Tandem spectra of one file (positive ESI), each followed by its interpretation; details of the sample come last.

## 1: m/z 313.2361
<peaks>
	79.054=199 "C6H7+"
	81.070=641 "C6H9+"
	83.086=157 "C6H11+"
	91.054=220 "C7H7+"
	93.070=342 "C7H9+"
	95.085=439 "C7H11+"
	97.101=167 "C7H13+"
	99.080=401 "C6H11O+"
	105.070=260 "C8H9+"
	107.085=363 "C8H11+"
	109.101=174 "C8H13+"
	113.096=143 "C7H13O+"
	119.085=262 "C9H11+ (C9H22O4 lost)"
	121.101=559 "C9H13+ (C9H20O4 lost)"
	123.117=335 "C9H15+ (C9H18O4 lost)"
	125.096=170 "C8H13O+ (C10H20O3 lost)"
	133.101=145 "C10H13+ (C8H20O4 lost)"
	135.117=179 "C10H15+ (C8H18O4 lost)"
	139.111=399 "C9H15O+ (C9H18O3 lost)"
	147.117=999 "C11H15+ (C7H18O4 lost)"
	149.096=179 "C10H13O+ (C8H20O3 lost)"
	149.132=151 "C11H17+ (C7H16O4 lost)"
	151.111=468 "C10H15O+ (C8H18O3 lost)"
	163.111=241 "C11H15O+ (C7H18O3 lost)"
	165.127=710 "C11H17O+ (C7H16O3 lost)"
	185.117=446
	259.205=241 "C18H27O+ (3 H2O lost)"
	277.215=763 "C18H29O2+ (2 H2O lost)"
</peaks>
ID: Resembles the [M+H-H2O]+ spectrum of FA 18:2;O3 (m/z 311.2217); the precursor differs by +H2. That gives C18H33O4+. The link is tentative. It comes off at 3.6 min.

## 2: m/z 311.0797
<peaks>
	92.049=38 "C6H6N+ from *c1ccc(N)cc1"
	108.044=255 "C6H6NO+"
	154.061=27 "C6H8N3O2+ from *Nc1cc(OC)nc(OC)n1"
	155.069=39
	156.011=482 "C6H6NO2S+ from *S(=O)(=O)c1ccc(N)cc1"
	156.076=564 "C6H10N3O2+ from *Nc1cc(OC)nc(OC)n1"
	173.058=29
	218.023=95 "C6H8N3O4S+ from *S(=O)(=O)Nc1cc(OC)nc(OC)n1"
	230.079=29
	245.103=168 "C12H13N4O2+ (H2O2S lost)"
	311.080=999 "C12H15N4O4S+ precursor"
</peaks>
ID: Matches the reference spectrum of Sulfadimethoxine. Formula C12H14N4O4S, ion [M+H]+, structure COc1cc(NS(=O)(=O)c2ccc(N)cc2)nc(OC)n1. It comes off at 2.9 min.

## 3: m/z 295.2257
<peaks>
	79.054=179 "C6H7+"
	81.070=339 "C6H9+"
	83.085=122 "C6H11+"
	93.070=304 "C7H9+"
	95.085=254 "C7H11+"
	97.101=204 "C7H13+ (C11H18O3 lost)"
	99.080=330 "C6H11O+ (C12H20O2 lost)"
	105.070=149 "C8H9+ (C10H22O3 lost)"
	107.085=299 "C8H11+ (C10H20O3 lost)"
	109.101=247 "C8H13+ (C10H18O3 lost)"
	111.080=143 "C7H11O+ (C11H20O2 lost)"
	113.096=147 "C7H13O+ (C11H18O2 lost)"
	119.085=138 "C9H11+ (C9H20O3 lost)"
	121.101=336 "C9H13+ (C9H18O3 lost)"
	125.096=180 "C8H13O+ (C10H18O2 lost)"
	133.101=170 "C10H13+ (C8H18O3 lost)"
	135.117=256 "C10H15+ (C8H16O3 lost)"
	139.112=127 "C9H15O+ (C9H16O2 lost)"
	145.101=145 "C11H13+ (C7H18O3 lost)"
	147.117=208 "C11H15+ (C7H16O3 lost)"
	149.132=131 "C11H17+ (C7H14O3 lost)"
	151.111=473 "C10H15O+ (C8H16O2 lost)"
	161.132=155 "C12H17+ (C6H14O3 lost)"
	163.112=271 "C11H15O+ (C7H16O2 lost)"
	165.127=182 "C11H17O+ (C7H14O2 lost)"
	259.205=244 "C18H27O+ (2 H2O lost)"
	277.216=999 "C18H29O2+ (H2O lost)"
	295.226=191 "C18H31O3+ precursor"
</peaks>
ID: Ion formula C18H31O3+; adduct and structure open. It comes off at 3.6 min.

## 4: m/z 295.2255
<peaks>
	79.054=216 "C6H7+"
	81.070=394 "C6H9+"
	83.085=257 "C6H11+"
	91.054=164 "C7H7+"
	93.070=345 "C7H9+"
	95.085=320 "C7H11+"
	97.101=343 "C7H13+ (C11H18O3 lost)"
	99.080=394 "C6H11O+ (C12H20O2 lost)"
	105.070=185 "C8H9+ (C10H22O3 lost)"
	107.085=301 "C8H11+ (C10H20O3 lost)"
	109.101=210 "C8H13+ (C10H18O3 lost)"
	111.080=285 "C7H11O+ (C11H20O2 lost)"
	119.085=177 "C9H11+ (C9H20O3 lost)"
	121.101=224 "C9H13+ (C9H18O3 lost)"
	125.096=367 "C8H13O+ (C10H18O2 lost)"
	133.101=221 "C10H13+ (C8H18O3 lost)"
	135.116=209 "C10H15+ (C8H16O3 lost)"
	147.116=246 "C11H15+ (C7H16O3 lost)"
	149.132=169 "C11H17+ (C7H14O3 lost)"
	151.111=442 "C10H15O+ (C8H16O2 lost)"
	161.132=234 "C12H17+ (C6H14O3 lost)"
	163.111=190 "C11H15O+ (C7H16O2 lost)"
	165.127=221 "C11H17O+ (C7H14O2 lost)"
	179.143=178 "C12H19O+ (C6H12O2 lost)"
	189.112=205
	259.205=180 "C18H27O+ (2 H2O lost)"
	277.215=999 "C18H29O2+ (H2O lost)"
	295.225=355 "C18H31O3+ precursor"
</peaks>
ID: Ion formula C18H31O3+; adduct and structure open. It comes off at 3.5 min.

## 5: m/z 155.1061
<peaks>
	79.054=39
	81.070=384 "C6H9+ (C3H6O2 lost)"
	83.085=173 "C6H11+ (C3H4O2 lost)"
	85.065=80 "C5H9O+ (C4H6O lost)"
	90.948=113
	91.054=150 "C7H7+ (C2H8O2 lost)"
	93.070=67 "C7H9+ (C2H6O2 lost)"
	95.085=102 "C7H11+ (C2H4O2 lost)"
	98.984=40
	107.085=65 "C8H11+ (CH4O2 lost)"
	109.101=999 "C8H13+ (CH2O2 lost)"
	111.080=146 "C7H11O+ (C2H4O lost)"
	113.071=39
	113.963=572
	119.085=56 "C9H11+ (2 H2O lost)"
	131.974=260
	137.096=61 "C9H13O+ (H2O lost)"
	155.107=46 "C9H15O2+ precursor"
</peaks>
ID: Likely formula C9H14O2 ([M+H]+, ion C9H15O2+). It comes off at 3.5 min.
Structure candidates for C9H14O2 [M+H]+, most likely first: 3-ethyl-2-ethylidenepentanedial, CC=C(C=O)C(CC)CC=O (0.05); 5,5-dimethyl-3-methylideneoxepan-2-one, C=C1CC(C)(C)CCOC1=O (0.03); 3-methylidene-4-propan-2-yloxan-2-one, C=C1C(=O)OCCC1C(C)C (0.03); other (0.89)

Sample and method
Organism or sample type: Homo sapiens
Acquired on: Q Exactive
Preparation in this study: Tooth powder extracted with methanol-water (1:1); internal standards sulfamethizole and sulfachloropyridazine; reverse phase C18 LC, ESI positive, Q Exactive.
Extract: methanol-water (1:1)
Method: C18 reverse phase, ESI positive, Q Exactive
Clinical group: no disease reported
Material: tooth powder
Title: phase2 1000 teeth
